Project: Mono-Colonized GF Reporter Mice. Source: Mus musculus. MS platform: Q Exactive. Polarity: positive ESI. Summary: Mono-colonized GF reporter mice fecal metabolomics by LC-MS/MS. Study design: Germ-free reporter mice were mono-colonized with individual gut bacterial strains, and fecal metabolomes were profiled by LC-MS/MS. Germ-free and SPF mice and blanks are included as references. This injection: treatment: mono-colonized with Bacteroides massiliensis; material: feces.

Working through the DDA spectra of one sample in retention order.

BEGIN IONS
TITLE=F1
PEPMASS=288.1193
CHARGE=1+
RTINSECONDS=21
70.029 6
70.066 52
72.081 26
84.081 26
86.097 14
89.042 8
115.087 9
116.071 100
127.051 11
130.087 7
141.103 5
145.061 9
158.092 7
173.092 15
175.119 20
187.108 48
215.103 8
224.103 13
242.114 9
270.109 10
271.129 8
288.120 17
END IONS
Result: C11H18N3O6+; most likely C11H17N3O6 as [M+H]+. No structure assigned. Estimated probability 0.99.
Annotated peaks: 288.120 = C11H18N3O6+ (precursor) | 270.109 = C11H16N3O5+ loss of H2O | 242.114 = C10H16N3O4+ loss of CH2O2 | 224.103 = C10H14N3O3+ loss of CH2O2 + H2O | 215.103 = C9H15N2O4+ loss of C2H3NO2 | 187.108 = C8H15N2O3+ | 173.092 = C7H13N2O3+ | 158.092 = C6H12N3O2+ | 145.061 = C5H9N2O3+ | 141.103 = C7H13N2O+ | 130.087 = C6H12NO2+ | 127.051 = C5H7N2O2+ | 116.071 = C5H10NO2+ | 115.087 = C5H11N2O+ | 86.097 = C5H12N+ | 84.081 = C5H10N+ | 72.081 = C4H10N+ | 70.066 = C4H8N+ | 70.029 = C3H4NO+
Possible structures for C11H17N3O6 [M+H]+ (probability): Asp-Gly-Pro, NC(CC(=O)O)C(=O)NCC(=O)N1CCCC1C(=O)O, p=21% | something else, p=79%

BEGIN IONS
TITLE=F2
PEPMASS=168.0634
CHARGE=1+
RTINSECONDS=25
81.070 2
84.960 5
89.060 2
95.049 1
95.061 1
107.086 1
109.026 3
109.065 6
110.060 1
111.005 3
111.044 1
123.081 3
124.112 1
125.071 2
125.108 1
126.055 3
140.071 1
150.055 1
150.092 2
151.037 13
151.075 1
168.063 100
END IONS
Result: C6H11NNaO3+; most likely C6H11NO3 as [M+Na]+. No structure assigned. Another ion of the same compound would help confirm this. Estimated probability 0.91.
Annotated peaks: 168.063 = C6H11NNaO3+ (precursor) | 151.037 = C6H8NaO3+ loss of NH3 | 126.055 = C6H8NO2+ loss of H3NaO | 111.044 = C6H7O2+ loss of H4NNaO | 111.005 = C3H4NaO3+ loss of C3H7N | 110.060 = C6H8NO+ loss of H3NaO2 | 109.026 = C4H6NaO2+ loss of C2H5NO | 95.049 = C6H7O+ loss of H4NNaO2 | 89.060 = C4H9O2+ loss of C2H2NNaO | 81.070 = C6H9+ loss of H2NNaO3

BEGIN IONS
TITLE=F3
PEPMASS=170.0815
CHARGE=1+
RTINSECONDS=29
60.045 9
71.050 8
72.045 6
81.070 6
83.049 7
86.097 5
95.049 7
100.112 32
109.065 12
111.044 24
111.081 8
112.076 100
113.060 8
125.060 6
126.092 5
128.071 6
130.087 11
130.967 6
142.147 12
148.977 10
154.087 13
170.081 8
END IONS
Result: Ion formula C8H12NO3+; adduct and structure open. Estimated probability 0.99.
Annotated peaks: 170.081 = C8H12NO3+ (precursor) | 128.071 = C6H10NO2+ loss of C2H2O | 126.092 = C7H12NO+ loss of CO2 | 125.060 = C7H9O2+ loss of CH3NO | 113.060 = C6H9O2+ loss of C2H3NO | 112.076 = C6H10NO+ loss of C2H2O2 | 111.081 = C7H11O+ loss of CHNO2 | 111.044 = C6H7O2+ loss of C2H5NO | 109.065 = C7H9O+ loss of CH3NO2 | 95.049 = C6H7O+ loss of C2H5NO2 | 86.097 = C5H12N+ loss of C3O3 | 83.049 = C5H7O+ loss of C3H5NO2 | 81.070 = C6H9+ loss of C2H3NO3 | 72.045 = C3H6NO+ loss of C5H6O2 | 71.050 = C4H7O+ loss of C4H5NO2 | 60.045 = C2H6NO+

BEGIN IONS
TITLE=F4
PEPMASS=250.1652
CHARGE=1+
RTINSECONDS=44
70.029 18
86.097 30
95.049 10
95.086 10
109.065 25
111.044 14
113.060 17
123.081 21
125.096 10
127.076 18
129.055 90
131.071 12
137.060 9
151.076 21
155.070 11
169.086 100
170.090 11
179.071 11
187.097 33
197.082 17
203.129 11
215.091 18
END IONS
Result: Ion formula C11H24NO5+; adduct and structure open. Estimated probability 0.92.
Annotated peaks: 203.129 = C10H19O4+ loss of CH5NO | 187.097 = C9H15O4+ loss of C2H9NO | 169.086 = C9H13O3+ loss of C2H11NO2 | 155.070 = C8H11O3+ loss of C3H13NO2 | 151.076 = C9H11O2+ loss of C2H13NO3 | 137.060 = C8H9O2+ | 131.071 = C6H11O3+ | 129.055 = C6H9O3+ | 127.076 = C7H11O2+ | 125.096 = C8H13O+ | 113.060 = C6H9O2+ | 111.044 = C6H7O2+ | 109.065 = C7H9O+ | 95.086 = C7H11+ | 95.049 = C6H7O+

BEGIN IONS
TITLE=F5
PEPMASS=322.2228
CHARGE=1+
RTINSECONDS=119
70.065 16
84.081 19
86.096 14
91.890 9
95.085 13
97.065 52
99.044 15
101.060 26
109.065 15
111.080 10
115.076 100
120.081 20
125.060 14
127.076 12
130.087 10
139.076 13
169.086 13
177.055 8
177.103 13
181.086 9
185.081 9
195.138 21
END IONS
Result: C15H32NO6+; most likely C15H28O6 as [M+NH4]+. No structure assigned. Estimated probability 0.92.
Annotated peaks: 195.138 = C12H19O2+ | 169.086 = C9H13O3+ | 139.076 = C8H11O2+ | 127.076 = C7H11O2+ | 125.060 = C7H9O2+ | 115.076 = C6H11O2+ | 111.080 = C7H11O+ | 109.065 = C7H9O+ | 101.060 = C5H9O2+ | 99.044 = C5H7O2+ | 97.065 = C6H9O+ | 95.085 = C7H11+

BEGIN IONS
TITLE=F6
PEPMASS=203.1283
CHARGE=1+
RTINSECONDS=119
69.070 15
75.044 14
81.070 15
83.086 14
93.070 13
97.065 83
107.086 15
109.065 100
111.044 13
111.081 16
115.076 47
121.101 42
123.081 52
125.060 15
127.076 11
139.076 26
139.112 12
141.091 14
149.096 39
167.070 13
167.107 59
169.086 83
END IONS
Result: C10H19O4+; most likely C10H18O4 as [M+H]+. No structure assigned. Estimated probability 0.87.
Annotated peaks: 169.086 = C9H13O3+ loss of CH6O | 167.107 = C10H15O2+ loss of 2 H2O | 149.096 = C10H13O+ loss of 3 H2O | 141.091 = C8H13O2+ loss of C2H6O2 | 139.112 = C9H15O+ loss of CH2O2 + H2O | 139.076 = C8H11O2+ loss of C2H8O2 | 127.076 = C7H11O2+ loss of C3H8O2 | 125.060 = C7H9O2+ loss of C3H10O2 | 115.076 = C6H11O2+ loss of C4H8O2 | 111.081 = C7H11O+ loss of C3H8O3 | 111.044 = C6H7O2+ loss of C4H12O2 | 109.065 = C7H9O+ loss of C3H10O3 | 107.086 = C8H11+ loss of C2H8O4 | 97.065 = C6H9O+ | 93.070 = C7H9+ | 83.086 = C6H11+ | 81.070 = C6H9+ | 75.044 = C3H7O2+ | 69.070 = C5H9+

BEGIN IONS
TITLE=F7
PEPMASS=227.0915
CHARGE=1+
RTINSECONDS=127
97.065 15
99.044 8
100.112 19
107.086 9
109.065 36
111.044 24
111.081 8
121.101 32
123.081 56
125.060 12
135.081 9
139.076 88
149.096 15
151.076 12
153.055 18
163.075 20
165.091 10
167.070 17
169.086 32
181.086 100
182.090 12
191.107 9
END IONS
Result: C11H15O5+; most likely C11H14O5 as [M+H]+. No structure assigned. Estimated probability 0.94.
Annotated peaks: 181.086 = C10H13O3+ loss of CH2O2 | 169.086 = C9H13O3+ loss of C2H2O2 | 167.070 = C9H11O3+ loss of C2H4O2 | 165.091 = C10H13O2+ loss of CH2O3 | 163.075 = C10H11O2+ loss of CH2O2 + H2O | 153.055 = C8H9O3+ loss of C3H6O2 | 151.076 = C9H11O2+ loss of C2H4O3 | 149.096 = C10H13O+ loss of CH2O4 | 139.076 = C8H11O2+ loss of C3H4O3 | 135.081 = C9H11O+ loss of C2H4O4 | 125.060 = C7H9O2+ | 111.081 = C7H11O+ | 111.044 = C6H7O2+ | 109.065 = C7H9O+ | 107.086 = C8H11+ | 99.044 = C5H7O2+ | 97.065 = C6H9O+

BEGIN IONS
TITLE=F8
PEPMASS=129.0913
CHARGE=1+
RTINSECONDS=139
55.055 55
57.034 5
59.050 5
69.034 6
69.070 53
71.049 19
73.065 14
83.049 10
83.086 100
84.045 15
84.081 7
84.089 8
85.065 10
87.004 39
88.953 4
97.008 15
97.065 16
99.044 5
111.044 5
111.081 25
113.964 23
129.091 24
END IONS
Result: C7H13O2+; most likely C7H12O2 as [M+H]+. No structure assigned. Estimated probability 0.93.
Annotated peaks: 129.091 = C7H13O2+ (precursor) | 111.081 = C7H11O+ loss of H2O | 99.044 = C5H7O2+ loss of C2H6 | 97.065 = C6H9O+ loss of CH4O | 85.065 = C5H9O+ loss of C2H4O | 83.086 = C6H11+ loss of CH2O2 | 83.049 = C5H7O+ loss of C2H6O | 73.065 = C4H9O+ loss of C3H4O | 71.049 = C4H7O+ loss of C3H6O | 69.070 = C5H9+ loss of C2H4O2 | 69.034 = C4H5O+ loss of C3H8O | 59.050 = C3H7O+ loss of C4H6O | 57.034 = C3H5O+ loss of C4H8O | 55.055 = C4H7+ loss of C3H6O2

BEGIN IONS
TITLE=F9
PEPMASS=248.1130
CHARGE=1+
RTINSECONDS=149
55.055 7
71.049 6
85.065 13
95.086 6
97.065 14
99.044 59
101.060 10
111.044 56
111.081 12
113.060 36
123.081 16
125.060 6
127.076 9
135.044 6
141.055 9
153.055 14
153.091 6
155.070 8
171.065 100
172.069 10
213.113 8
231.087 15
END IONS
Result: C10H18NO6+; most likely C10H14O6 as [M+NH4]+. No structure assigned. Estimated probability 0.95.
Annotated peaks: 231.087 = C10H15O6+ loss of NH3 | 171.065 = C8H11O4+ loss of C2H7NO2 | 155.070 = C8H11O3+ loss of C2H7NO3 | 153.091 = C9H13O2+ loss of CH5NO4 | 153.055 = C8H9O3+ loss of C2H9NO3 | 141.055 = C7H9O3+ | 135.044 = C8H7O2+ | 127.076 = C7H11O2+ | 125.060 = C7H9O2+ | 113.060 = C6H9O2+ | 111.081 = C7H11O+ | 111.044 = C6H7O2+ | 101.060 = C5H9O2+ | 99.044 = C5H7O2+ | 97.065 = C6H9O+ | 95.086 = C7H11+ | 85.065 = C5H9O+ | 71.049 = C4H7O+ | 55.055 = C4H7+

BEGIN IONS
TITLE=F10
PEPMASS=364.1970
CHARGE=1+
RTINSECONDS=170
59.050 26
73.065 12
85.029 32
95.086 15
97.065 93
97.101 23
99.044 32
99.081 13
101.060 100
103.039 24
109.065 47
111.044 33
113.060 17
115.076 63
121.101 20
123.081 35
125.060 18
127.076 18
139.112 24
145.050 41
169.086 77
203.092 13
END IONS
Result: Ion formula C16H30NO8+; adduct and structure open. Another ion of the same compound would help confirm this. Estimated probability 0.92.
Annotated peaks: 203.092 = C9H15O5+ | 169.086 = C9H13O3+ | 145.050 = C6H9O4+ | 139.112 = C9H15O+ | 127.076 = C7H11O2+ | 125.060 = C7H9O2+ | 115.076 = C6H11O2+ | 113.060 = C6H9O2+ | 111.044 = C6H7O2+ | 109.065 = C7H9O+ | 103.039 = C4H7O3+ | 101.060 = C5H9O2+ | 99.081 = C6H11O+ | 99.044 = C5H7O2+ | 97.101 = C7H13+ | 97.065 = C6H9O+ | 95.086 = C7H11+ | 85.029 = C4H5O2+ | 73.065 = C4H9O+ | 59.050 = C3H7O+

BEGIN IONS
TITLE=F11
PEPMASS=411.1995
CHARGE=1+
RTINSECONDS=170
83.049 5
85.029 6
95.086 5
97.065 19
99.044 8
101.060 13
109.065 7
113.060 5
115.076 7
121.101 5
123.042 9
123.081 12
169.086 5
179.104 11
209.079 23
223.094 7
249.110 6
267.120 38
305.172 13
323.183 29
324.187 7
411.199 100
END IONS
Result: C19H32NaO8+; most likely C19H32O8 as [M+Na]+. No structure assigned. Estimated probability 0.97.
Annotated peaks: 411.199 = C19H32NaO8+ (precursor) | 323.183 = C16H28NaO5+ loss of C3H4O3 | 305.172 = C16H26NaO4+ | 267.120 = C12H20NaO5+ | 249.110 = C12H18NaO4+ | 223.094 = C10H16NaO4+ | 209.079 = C9H14NaO4+ | 179.104 = C9H16NaO2+ | 169.086 = C9H13O3+ | 123.042 = C5H8NaO2+ | 115.076 = C6H11O2+ | 113.060 = C6H9O2+ | 109.065 = C7H9O+ | 101.060 = C5H9O2+ | 99.044 = C5H7O2+ | 97.065 = C6H9O+ | 95.086 = C7H11+ | 85.029 = C4H5O2+ | 83.049 = C5H7O+

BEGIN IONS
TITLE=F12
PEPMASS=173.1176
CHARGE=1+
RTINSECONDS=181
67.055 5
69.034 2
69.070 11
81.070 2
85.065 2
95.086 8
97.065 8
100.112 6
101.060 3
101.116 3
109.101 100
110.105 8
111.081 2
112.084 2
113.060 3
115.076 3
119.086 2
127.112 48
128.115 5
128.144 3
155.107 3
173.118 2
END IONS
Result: Ion formula C9H17O3+; adduct and structure open. Estimated probability 1.00.
Annotated peaks: 173.118 = C9H17O3+ (precursor) | 127.112 = C8H15O+ loss of CH2O2 | 109.101 = C8H13+ loss of CH2O2 + H2O | 97.065 = C6H9O+ loss of C3H8O2 | 95.086 = C7H11+ loss of C2H6O3 | 69.070 = C5H9+ | 67.055 = C5H7+

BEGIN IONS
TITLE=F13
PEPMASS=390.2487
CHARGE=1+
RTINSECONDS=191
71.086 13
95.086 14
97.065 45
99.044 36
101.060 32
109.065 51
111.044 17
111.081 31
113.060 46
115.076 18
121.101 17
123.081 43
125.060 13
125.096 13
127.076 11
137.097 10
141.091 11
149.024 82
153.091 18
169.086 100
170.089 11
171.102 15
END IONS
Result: C19H36NO7+; most likely C19H32O7 as [M+NH4]+. No structure assigned. Estimated probability 0.98.
Annotated peaks: 171.102 = C9H15O3+ | 169.086 = C9H13O3+ | 153.091 = C9H13O2+ | 149.024 = C8H5O3+ | 141.091 = C8H13O2+ | 127.076 = C7H11O2+ | 125.096 = C8H13O+ | 125.060 = C7H9O2+ | 115.076 = C6H11O2+ | 113.060 = C6H9O2+ | 111.081 = C7H11O+ | 111.044 = C6H7O2+ | 109.065 = C7H9O+ | 101.060 = C5H9O2+ | 99.044 = C5H7O2+ | 97.065 = C6H9O+ | 95.086 = C7H11+ | 71.086 = C5H11+

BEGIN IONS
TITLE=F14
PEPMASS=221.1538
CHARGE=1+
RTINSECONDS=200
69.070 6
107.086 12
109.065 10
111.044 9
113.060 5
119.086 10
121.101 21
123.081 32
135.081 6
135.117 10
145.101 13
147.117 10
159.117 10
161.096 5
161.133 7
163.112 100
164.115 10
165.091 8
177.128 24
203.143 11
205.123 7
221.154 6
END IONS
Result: Ion formula C14H21O2+; adduct and structure open. Estimated probability 1.00.
Annotated peaks: 221.154 = C14H21O2+ (precursor) | 205.123 = C13H17O2+ loss of CH4 | 203.143 = C14H19O+ loss of H2O | 177.128 = C12H17O+ loss of C2H4O | 165.091 = C10H13O2+ loss of C4H8 | 163.112 = C11H15O+ loss of C3H6O | 161.133 = C12H17+ loss of C2H4O2 | 161.096 = C11H13O+ loss of C3H8O | 159.117 = C12H15+ loss of C2H6O2 | 147.117 = C11H15+ loss of C3H6O2 | 145.101 = C11H13+ loss of C3H8O2 | 135.117 = C10H15+ loss of C4H6O2 | 135.081 = C9H11O+ loss of C5H10O | 119.086 = C9H11+ | 113.060 = C6H9O2+ | 111.044 = C6H7O2+ | 109.065 = C7H9O+ | 107.086 = C8H11+ | 69.070 = C5H9+

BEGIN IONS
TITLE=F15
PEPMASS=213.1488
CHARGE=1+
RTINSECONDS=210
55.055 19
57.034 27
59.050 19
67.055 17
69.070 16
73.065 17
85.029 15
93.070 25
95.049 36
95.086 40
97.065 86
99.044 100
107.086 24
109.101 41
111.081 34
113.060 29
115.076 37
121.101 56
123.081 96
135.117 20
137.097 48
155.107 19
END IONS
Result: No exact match. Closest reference: 12-Hydroxy lauric acid, O=C(O)CCCCCCCCCCCO ([M+H-H2O]+ 199.1693), shifted by +13.9793 (+O -H2). That gives C12H21O3+. The formula is firmer than the structure.
Annotated peaks: 155.107 = C9H15O2+ loss of C3H6O | 135.117 = C10H15+ loss of C2H6O3 | 115.076 = C6H11O2+ loss of C6H10O | 113.060 = C6H9O2+ | 111.081 = C7H11O+ | 109.101 = C8H13+ | 107.086 = C8H11+ | 99.044 = C5H7O2+ | 97.065 = C6H9O+ | 95.086 = C7H11+ | 95.049 = C6H7O+ | 93.070 = C7H9+ | 85.029 = C4H5O2+ | 73.065 = C4H9O+ | 69.070 = C5H9+ | 67.055 = C5H7+ | 59.050 = C3H7O+ | 57.034 = C3H5O+ | 55.055 = C4H7+

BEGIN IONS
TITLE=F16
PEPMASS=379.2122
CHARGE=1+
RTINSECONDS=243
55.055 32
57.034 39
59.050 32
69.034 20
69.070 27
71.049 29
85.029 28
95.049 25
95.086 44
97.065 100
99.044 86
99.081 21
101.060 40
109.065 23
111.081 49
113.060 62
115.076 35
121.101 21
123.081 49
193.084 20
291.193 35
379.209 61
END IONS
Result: Unknown.

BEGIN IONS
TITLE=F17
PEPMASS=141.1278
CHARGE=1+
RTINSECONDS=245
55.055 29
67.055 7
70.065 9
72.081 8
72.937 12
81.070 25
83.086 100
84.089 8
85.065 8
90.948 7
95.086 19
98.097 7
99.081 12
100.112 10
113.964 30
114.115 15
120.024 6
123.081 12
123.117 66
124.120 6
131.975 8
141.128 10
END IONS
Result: C9H17O+; most likely C9H16O as [M+H]+. No structure assigned. Estimated probability 0.93.
Annotated peaks: 141.128 = C9H17O+ (precursor) | 123.117 = C9H15+ loss of H2O | 99.081 = C6H11O+ loss of C3H6 | 95.086 = C7H11+ loss of C2H6O | 85.065 = C5H9O+ loss of C4H8 | 83.086 = C6H11+ loss of C3H6O | 81.070 = C6H9+ loss of C3H8O | 67.055 = C5H7+ loss of C4H10O | 55.055 = C4H7+ loss of C5H10O

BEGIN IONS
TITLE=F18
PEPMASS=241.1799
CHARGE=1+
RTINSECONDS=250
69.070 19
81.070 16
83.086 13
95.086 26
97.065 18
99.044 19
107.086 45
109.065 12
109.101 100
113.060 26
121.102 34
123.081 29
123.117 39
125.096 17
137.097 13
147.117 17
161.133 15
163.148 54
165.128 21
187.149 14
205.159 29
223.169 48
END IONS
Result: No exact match. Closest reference: 7-methylidene-10-oxo-4-propan-2-ylundec-5-enoic acid, C=C(C=CC(CCC(=O)O)C(C)C)CCC(C)=O ([M+H]+ 253.1798), shifted by -12.0000 (-C). So [M+H]+ of C14H24O3. The scaffold is a hypothesis.
Annotated peaks: 223.169 = C14H23O2+ loss of H2O | 205.159 = C14H21O+ loss of 2 H2O | 187.149 = C14H19+ loss of 3 H2O | 165.128 = C11H17O+ loss of C3H8O2 | 163.148 = C12H19+ loss of C2H6O3 | 161.133 = C12H17+ loss of C2H8O3 | 147.117 = C11H15+ loss of C3H10O3 | 125.096 = C8H13O+ | 123.117 = C9H15+ | 109.101 = C8H13+ | 109.065 = C7H9O+ | 107.086 = C8H11+ | 99.044 = C5H7O2+ | 97.065 = C6H9O+ | 95.086 = C7H11+ | 83.086 = C6H11+ | 81.070 = C6H9+ | 69.070 = C5H9+

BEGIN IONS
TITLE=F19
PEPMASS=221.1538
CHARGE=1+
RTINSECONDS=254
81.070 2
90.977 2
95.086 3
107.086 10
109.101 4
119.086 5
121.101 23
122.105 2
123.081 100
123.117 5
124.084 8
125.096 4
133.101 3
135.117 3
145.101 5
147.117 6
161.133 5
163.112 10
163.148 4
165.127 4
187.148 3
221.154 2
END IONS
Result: Ion formula C14H21O2+; adduct and structure open. Estimated probability 1.00.
Annotated peaks: 221.154 = C14H21O2+ (precursor) | 165.127 = C11H17O+ loss of C3H4O | 163.148 = C12H19+ loss of C2H2O2 | 163.112 = C11H15O+ loss of C3H6O | 161.133 = C12H17+ loss of C2H4O2 | 147.117 = C11H15+ loss of C3H6O2 | 145.101 = C11H13+ loss of C3H8O2 | 123.117 = C9H15+ loss of C5H6O2 | 119.086 = C9H11+ | 109.101 = C8H13+ | 107.086 = C8H11+

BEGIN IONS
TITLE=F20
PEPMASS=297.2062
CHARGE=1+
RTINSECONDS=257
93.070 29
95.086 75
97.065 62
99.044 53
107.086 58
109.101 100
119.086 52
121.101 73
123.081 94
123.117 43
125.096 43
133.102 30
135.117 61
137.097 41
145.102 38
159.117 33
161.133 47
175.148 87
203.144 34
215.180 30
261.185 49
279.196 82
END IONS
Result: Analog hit: 7-methylidene-10-oxo-4-propan-2-ylundec-5-enoic acid | C=C(C=CC(CCC(=O)O)C(C)C)CCC(C)=O | [M+H]+ | delta +44.0262 | +C2H4O. Ion C17H29O4+, neutral C17H28O4. Treat the relationship as a lead only.
Annotated peaks: 279.196 = C17H27O3+ loss of H2O | 261.185 = C17H25O2+ loss of 2 H2O | 203.144 = C14H19O+ loss of C3H10O3 | 175.148 = C13H19+ | 159.117 = C12H15+ | 135.117 = C10H15+ | 133.102 = C10H13+ | 125.096 = C8H13O+ | 119.086 = C9H11+ | 109.101 = C8H13+ | 107.086 = C8H11+ | 99.044 = C5H7O2+ | 97.065 = C6H9O+ | 95.086 = C7H11+ | 93.070 = C7H9+
